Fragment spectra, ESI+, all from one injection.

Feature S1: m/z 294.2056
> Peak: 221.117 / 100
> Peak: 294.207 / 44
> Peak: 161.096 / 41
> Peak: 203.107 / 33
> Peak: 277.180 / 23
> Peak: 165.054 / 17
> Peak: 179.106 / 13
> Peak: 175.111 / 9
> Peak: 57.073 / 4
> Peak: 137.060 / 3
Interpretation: Ion formula C17H28NO3+; adduct and structure open. (p = 1.00). Elutes at 0.9 min.
Annotated peaks: 161.096 C11H13O+ (loss of C6H15NO2); 165.054 C9H9O3+ (loss of C8H19N); 175.111 C12H15O+ (loss of C5H13NO2); 179.106 C11H15O2+ (loss of C6H13NO); 221.117 C13H17O3+ (loss of C4H11N); 277.180 C17H25O3+ (loss of NH3); 294.207 C17H28NO3+ precursor

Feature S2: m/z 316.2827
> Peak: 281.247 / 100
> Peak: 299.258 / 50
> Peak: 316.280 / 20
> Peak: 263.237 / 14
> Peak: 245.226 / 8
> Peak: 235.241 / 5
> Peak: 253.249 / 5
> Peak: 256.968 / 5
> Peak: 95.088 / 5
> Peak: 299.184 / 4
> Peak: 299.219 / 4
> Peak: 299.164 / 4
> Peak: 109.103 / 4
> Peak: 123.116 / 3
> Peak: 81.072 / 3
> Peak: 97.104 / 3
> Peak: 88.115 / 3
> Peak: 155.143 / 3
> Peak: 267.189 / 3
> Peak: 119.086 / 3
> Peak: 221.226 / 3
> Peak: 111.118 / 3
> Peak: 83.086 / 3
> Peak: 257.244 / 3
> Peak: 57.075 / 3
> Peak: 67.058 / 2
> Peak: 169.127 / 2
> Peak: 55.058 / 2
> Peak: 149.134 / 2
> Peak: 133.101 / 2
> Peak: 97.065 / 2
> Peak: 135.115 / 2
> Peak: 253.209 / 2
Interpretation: C18H38NO3+; most likely C18H34O3 as [M+NH4]+. No structure assigned. (p = 0.96). Elutes at 1.0 min.
Annotated peaks: 235.241 C17H31+ (loss of CH7NO3); 245.226 C18H29+ (loss of H9NO3); 263.237 C18H31O+ (loss of 2 H2O + NH3); 281.247 C18H33O2+ (loss of H2O + NH3); 299.258 C18H35O3+ (loss of NH3)
Ranked candidates for C18H34O3 [M+NH4]+: 10-Oxooctadecanoic acid, CCCCCCCCC(=O)CCCCCCCCC(=O)O 0.19; FA 18:1+1O, CCCCCCCCC1OC1CCCCCCCC(=O)O 0.13; 9-Oxooctadecanoic acid, CCCCCCCCCC(=O)CCCCCCCC(=O)O 0.10; 8-oxo-octadecanoic acid, CCCCCCCCCCC(=O)CCCCCCC(=O)O 0.03; 12-Oxooctadecanoic acid, CCCCCCC(=O)CCCCCCCCCCC(=O)O 0.03; other 0.52

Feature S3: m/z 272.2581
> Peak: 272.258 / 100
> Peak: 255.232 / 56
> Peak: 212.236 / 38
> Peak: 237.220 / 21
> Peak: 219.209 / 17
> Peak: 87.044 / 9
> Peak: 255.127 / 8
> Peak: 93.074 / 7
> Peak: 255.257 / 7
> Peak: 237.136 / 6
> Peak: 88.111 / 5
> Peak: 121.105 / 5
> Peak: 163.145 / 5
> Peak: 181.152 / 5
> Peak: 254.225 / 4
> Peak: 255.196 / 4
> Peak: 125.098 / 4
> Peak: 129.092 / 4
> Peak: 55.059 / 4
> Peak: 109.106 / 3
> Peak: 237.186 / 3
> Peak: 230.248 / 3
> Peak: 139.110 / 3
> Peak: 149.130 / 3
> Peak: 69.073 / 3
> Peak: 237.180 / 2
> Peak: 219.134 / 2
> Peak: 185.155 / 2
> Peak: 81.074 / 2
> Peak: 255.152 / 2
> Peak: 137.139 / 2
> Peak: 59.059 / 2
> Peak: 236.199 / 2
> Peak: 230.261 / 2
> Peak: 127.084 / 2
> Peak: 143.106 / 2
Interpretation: Ion formula C16H34NO2+; adduct and structure open. (p = 0.98). Elutes at 1.2 min.
Annotated peaks: 87.044 C4H7O2+ (loss of C12H27N); 212.236 C14H30N+ (loss of C2H4O2); 219.209 C16H27+ (loss of 2 H2O + NH3); 230.248 C14H32NO+ (loss of C2H2O); 237.220 C16H29O+ (loss of H2O + NH3); 255.232 C16H31O2+ (loss of NH3); 272.258 C16H34NO2+ precursor
Ranked candidates for C16H30O2 [M+NH4]+: 5-Dodecyldihydro-2(3H)-furanone, CCCCCCCCCCCCC1CCC(=O)O1 0.30; 5-hexadecanolide, CCCCCCCCCCCC1CCCC(=O)O1 0.11; other 0.59

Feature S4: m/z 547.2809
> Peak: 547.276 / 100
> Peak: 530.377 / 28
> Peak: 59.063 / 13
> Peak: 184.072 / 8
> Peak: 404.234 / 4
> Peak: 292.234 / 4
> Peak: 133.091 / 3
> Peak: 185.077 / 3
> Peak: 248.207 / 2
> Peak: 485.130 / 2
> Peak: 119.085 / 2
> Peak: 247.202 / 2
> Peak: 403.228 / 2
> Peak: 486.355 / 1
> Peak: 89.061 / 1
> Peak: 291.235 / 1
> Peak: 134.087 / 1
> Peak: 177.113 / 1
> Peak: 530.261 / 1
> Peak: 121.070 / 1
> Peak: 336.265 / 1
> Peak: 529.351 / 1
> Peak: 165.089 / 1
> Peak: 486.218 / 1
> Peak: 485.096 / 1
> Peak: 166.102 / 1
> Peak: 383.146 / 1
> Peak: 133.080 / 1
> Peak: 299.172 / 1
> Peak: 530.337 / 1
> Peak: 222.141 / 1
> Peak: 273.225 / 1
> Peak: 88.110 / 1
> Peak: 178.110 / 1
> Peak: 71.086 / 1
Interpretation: No confident match or formula. Elutes at 1.4 min.

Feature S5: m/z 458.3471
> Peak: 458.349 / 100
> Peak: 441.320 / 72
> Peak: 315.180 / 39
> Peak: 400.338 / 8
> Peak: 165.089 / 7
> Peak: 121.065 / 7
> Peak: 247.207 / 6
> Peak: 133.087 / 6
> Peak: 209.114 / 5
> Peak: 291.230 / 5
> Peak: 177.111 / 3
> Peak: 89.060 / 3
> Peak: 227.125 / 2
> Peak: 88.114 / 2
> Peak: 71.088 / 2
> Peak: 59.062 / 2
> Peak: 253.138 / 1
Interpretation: C25H48NO6+; most likely C25H44O6 as [M+NH4]+. No structure assigned. Likely class: Benzene and substituted derivatives. (p = 0.99). Elutes at 1.5 min.
Annotated peaks: 121.065 C8H9O+; 315.180 C16H27O6+ (loss of C9H21N); 441.320 C25H45O6+ (loss of NH3); 458.349 C25H48NO6+ precursor
Ranked candidates for C25H44O6 [M+NH4]+: CCCCCCC(C)(C)c1ccc(OCCOCCOCCOCCOCCO)cc1 0.50; CCCCCCCCCc1ccc(OCCOCCOCCOCCOCCO)cc1 0.06; CCC(C)CCC(CC)c1ccc(OCCOCCOCCOCCOCCO)cc1 0.04; CCCCCC(C)(CC)c1ccc(OCCOCCOCCOCCOCCO)cc1 0.04; other 0.36

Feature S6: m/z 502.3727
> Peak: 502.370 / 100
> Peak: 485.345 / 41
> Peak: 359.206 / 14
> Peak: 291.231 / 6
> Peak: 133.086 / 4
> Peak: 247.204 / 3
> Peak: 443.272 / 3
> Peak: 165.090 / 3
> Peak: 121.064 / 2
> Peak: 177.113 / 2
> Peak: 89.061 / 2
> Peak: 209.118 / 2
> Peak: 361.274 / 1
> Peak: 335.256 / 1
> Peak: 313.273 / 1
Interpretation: C27H52NO7+; most likely C27H48O7 as [M+NH4]+. No structure assigned. Likely class: Benzene and substituted derivatives. (p = 0.90). Elutes at 1.5 min.
Annotated peaks: 121.064 C8H9O+; 165.090 C10H13O2+; 209.118 C12H17O3+; 247.204 C17H27O+; 359.206 C18H31O7+ (loss of C9H21N); 485.345 C27H49O7+ (loss of NH3); 502.370 C27H52NO7+ precursor
Ranked candidates for C27H48O7 [M+NH4]+: CCCCCCC(C)(C)c1ccc(OCCOCCOCCOCCOCCOCCO)cc1 0.13; CCCCCCCCCc1ccc(OCCOCCOCCOCCOCCOCCO)cc1 0.12; other 0.75

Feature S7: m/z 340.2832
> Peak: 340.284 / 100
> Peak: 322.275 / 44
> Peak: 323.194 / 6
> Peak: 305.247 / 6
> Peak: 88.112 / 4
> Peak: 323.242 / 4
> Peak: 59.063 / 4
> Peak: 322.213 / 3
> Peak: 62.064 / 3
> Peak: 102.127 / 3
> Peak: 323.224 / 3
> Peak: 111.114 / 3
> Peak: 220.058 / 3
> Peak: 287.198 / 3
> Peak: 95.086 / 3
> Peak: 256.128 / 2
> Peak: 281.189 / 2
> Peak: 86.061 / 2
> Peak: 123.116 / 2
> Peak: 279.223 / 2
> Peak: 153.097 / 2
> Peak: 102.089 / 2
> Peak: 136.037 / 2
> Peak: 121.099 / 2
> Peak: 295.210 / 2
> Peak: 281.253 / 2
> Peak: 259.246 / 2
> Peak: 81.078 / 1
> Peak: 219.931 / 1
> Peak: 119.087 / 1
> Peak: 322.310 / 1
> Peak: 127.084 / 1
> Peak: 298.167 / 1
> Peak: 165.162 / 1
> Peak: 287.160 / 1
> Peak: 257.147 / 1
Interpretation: Ion formula C20H38NO3+; adduct and structure open. (p = 0.95). Elutes at 1.7 min.
Annotated peaks: 86.061 C4H8NO+; 88.112 C5H14N+; 95.086 C7H11+; 102.127 C6H16N+; 123.116 C9H15+; 305.247 C20H33O2+ (loss of H2O + NH3); 322.275 C20H36NO2+ (loss of H2O); 340.284 C20H38NO3+ precursor

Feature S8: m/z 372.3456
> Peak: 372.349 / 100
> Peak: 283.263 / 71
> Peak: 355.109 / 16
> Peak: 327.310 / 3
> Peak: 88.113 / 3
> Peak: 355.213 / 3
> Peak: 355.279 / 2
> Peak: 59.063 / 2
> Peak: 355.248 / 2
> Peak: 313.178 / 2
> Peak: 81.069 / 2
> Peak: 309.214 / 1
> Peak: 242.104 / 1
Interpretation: Ion formula C22H46NO3+; adduct and structure open. (p = 0.97). Elutes at 1.8 min.
Annotated peaks: 283.263 C18H35O2+ (loss of C4H11NO); 372.349 C22H46NO3+ precursor
Ranked candidates for C22H46NO3 [M]+: 2-hexadecanoyloxyethyl-(2-hydroxyethyl)-dimethylazanium, CCCCCCCCCCCCCCCC(=O)OCC[N+](C)(C)CCO 0.30; other 0.70

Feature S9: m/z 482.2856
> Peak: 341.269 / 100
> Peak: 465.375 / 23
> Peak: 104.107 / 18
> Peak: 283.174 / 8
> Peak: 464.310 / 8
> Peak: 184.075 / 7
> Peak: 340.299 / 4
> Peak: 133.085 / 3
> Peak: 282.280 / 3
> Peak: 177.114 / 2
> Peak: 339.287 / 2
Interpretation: Ion formula C22H45NO8P+; adduct and structure open. Likely class: Glycerophospholipids. (p = 0.99). Elutes at 1.8 min.
Annotated peaks: 104.107 C5H14NO+; 184.075 C12H10NO+; 341.269 C20H37O4+ (loss of C2H8NO4P)

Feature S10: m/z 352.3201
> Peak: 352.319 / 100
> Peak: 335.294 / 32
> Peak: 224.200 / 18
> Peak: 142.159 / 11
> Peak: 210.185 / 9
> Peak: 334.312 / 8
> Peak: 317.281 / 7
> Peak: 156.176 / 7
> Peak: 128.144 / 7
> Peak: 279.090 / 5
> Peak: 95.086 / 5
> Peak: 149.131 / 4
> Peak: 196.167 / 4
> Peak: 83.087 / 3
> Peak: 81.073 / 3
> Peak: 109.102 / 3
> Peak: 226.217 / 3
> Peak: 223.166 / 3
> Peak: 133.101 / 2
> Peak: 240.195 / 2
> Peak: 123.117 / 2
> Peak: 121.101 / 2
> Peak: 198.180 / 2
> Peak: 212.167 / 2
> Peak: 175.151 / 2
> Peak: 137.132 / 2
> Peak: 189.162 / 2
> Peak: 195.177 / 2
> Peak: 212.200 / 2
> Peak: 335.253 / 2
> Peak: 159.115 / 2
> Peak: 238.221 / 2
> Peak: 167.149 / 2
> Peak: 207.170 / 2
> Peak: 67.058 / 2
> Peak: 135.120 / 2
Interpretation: Ion formula probably C22H42NO2+. (p = 0.86). Elutes at 1.8 min.
Annotated peaks: 109.102 C8H13+; 121.101 C9H13+; 123.117 C9H15+; 128.144 C8H18N+; 133.101 C10H13+; 137.132 C10H17+; 142.159 C9H20N+; 189.162 C14H21+ (loss of C8H21NO2); 210.185 C13H24NO+ (loss of C9H18O); 212.200 C13H26NO+ (loss of C9H16O); 224.200 C14H26NO+ (loss of C8H16O); 226.217 C14H28NO+ (loss of C8H14O); 240.195 C14H26NO2+ (loss of C8H16); 317.281 C22H37O+ (loss of H2O + NH3); 334.312 C22H40NO+ (loss of H2O); 335.294 C22H39O2+ (loss of NH3); 352.319 C22H42NO2+ precursor

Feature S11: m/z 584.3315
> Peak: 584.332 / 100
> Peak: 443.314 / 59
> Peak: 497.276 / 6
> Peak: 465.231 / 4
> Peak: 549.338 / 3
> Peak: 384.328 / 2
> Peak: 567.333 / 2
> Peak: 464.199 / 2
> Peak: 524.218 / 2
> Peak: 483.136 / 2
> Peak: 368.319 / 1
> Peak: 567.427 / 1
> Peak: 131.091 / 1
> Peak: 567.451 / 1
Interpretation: PE 25:5, C30H50NO8P, [M+H]+; phosphatidylethanolamine by its class-specific fragments. Sum composition; the individual chains are not resolved. Elutes at 2.2 min.
Annotated peaks: 443.314 C28H43O4+ (loss of C2H8NO4P); 584.332 C30H51NO8P+ precursor

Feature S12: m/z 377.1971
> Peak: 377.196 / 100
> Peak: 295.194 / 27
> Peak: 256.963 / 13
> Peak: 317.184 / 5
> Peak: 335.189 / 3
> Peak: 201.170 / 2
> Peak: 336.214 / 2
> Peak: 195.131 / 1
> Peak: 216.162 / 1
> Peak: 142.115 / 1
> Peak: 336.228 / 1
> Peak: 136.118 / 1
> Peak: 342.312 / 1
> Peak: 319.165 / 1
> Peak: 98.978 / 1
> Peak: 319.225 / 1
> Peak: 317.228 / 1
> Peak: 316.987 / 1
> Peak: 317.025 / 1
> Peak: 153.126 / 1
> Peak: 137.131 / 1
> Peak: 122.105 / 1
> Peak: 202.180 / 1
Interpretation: No confident match or formula. Elutes at 2.2 min.

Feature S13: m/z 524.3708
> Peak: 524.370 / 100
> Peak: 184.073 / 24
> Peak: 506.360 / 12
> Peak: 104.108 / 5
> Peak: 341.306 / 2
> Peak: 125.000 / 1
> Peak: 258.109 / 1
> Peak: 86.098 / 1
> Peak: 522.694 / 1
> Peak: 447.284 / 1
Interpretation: Lipid: LPC 18:0 (C26H54NO7P, [M+H]+). Elutes at 2.3 min.
Annotated peaks: 125.000 C2H6O4P+; 184.073 C5H15NO4P+; 341.306 C21H41O3+ (loss of C5H14NO4P); 506.360 C26H53NO6P+ (loss of H2O); 524.370 C26H55NO7P+ precursor

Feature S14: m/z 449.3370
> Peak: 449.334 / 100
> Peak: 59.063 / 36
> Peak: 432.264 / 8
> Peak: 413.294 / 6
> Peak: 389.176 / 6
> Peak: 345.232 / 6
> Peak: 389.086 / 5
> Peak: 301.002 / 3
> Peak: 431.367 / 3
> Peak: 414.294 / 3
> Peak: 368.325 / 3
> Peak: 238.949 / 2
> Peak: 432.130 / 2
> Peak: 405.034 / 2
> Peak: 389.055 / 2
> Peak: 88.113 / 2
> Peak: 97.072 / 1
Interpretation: No confident match or formula. Elutes at 2.4 min.

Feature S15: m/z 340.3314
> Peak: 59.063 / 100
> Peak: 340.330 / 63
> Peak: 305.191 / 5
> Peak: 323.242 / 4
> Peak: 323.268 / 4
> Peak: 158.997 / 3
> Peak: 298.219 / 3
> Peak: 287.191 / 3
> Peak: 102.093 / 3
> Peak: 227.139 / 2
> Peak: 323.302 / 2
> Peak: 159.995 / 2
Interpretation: Unknown. Elutes at 2.7 min.

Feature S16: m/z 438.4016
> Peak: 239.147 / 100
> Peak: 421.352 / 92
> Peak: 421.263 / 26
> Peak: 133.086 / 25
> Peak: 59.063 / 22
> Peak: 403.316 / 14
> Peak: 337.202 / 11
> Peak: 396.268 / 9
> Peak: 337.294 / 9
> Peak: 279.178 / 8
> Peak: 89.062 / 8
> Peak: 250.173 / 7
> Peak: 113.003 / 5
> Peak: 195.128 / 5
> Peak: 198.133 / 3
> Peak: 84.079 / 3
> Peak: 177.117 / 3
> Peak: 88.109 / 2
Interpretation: No annotation. Elutes at 2.8 min.

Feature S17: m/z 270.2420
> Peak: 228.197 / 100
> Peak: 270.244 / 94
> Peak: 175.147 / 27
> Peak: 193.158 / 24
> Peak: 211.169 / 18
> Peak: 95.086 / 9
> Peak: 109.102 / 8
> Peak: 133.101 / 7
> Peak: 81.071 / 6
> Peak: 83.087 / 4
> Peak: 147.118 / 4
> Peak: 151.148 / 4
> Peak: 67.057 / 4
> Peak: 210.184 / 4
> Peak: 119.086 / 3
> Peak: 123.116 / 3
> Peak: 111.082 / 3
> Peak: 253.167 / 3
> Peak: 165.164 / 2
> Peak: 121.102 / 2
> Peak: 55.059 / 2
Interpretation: Ion formula C16H32NO2+; adduct and structure open. (p = 0.98). Elutes at 3.0 min.
Annotated peaks: 95.086 C7H11+ (loss of C9H21NO2); 109.102 C8H13+ (loss of C8H19NO2); 133.101 C10H13+ (loss of C6H19NO2); 151.148 C11H19+ (loss of C5H13NO2); 175.147 C13H19+ (loss of C3H13NO2); 193.158 C13H21O+ (loss of C3H11NO); 211.169 C13H23O2+ (loss of C3H9N); 228.197 C13H26NO2+ (loss of C3H6); 270.244 C16H32NO2+ precursor

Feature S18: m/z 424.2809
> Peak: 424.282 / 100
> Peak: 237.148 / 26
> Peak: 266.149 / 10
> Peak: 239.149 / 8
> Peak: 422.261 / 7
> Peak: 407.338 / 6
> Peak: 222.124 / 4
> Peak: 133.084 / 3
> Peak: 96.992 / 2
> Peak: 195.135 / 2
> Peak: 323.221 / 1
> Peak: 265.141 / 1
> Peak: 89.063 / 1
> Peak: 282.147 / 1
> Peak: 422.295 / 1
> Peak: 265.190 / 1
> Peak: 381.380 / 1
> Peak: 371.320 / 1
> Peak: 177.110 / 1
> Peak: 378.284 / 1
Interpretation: No annotation. Elutes at 3.0 min.

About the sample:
Source: Homo sapiens
Run details: material: cultured cells; genotype: ACADM knockdown (shACADM6); strain: GSC 8-11
Data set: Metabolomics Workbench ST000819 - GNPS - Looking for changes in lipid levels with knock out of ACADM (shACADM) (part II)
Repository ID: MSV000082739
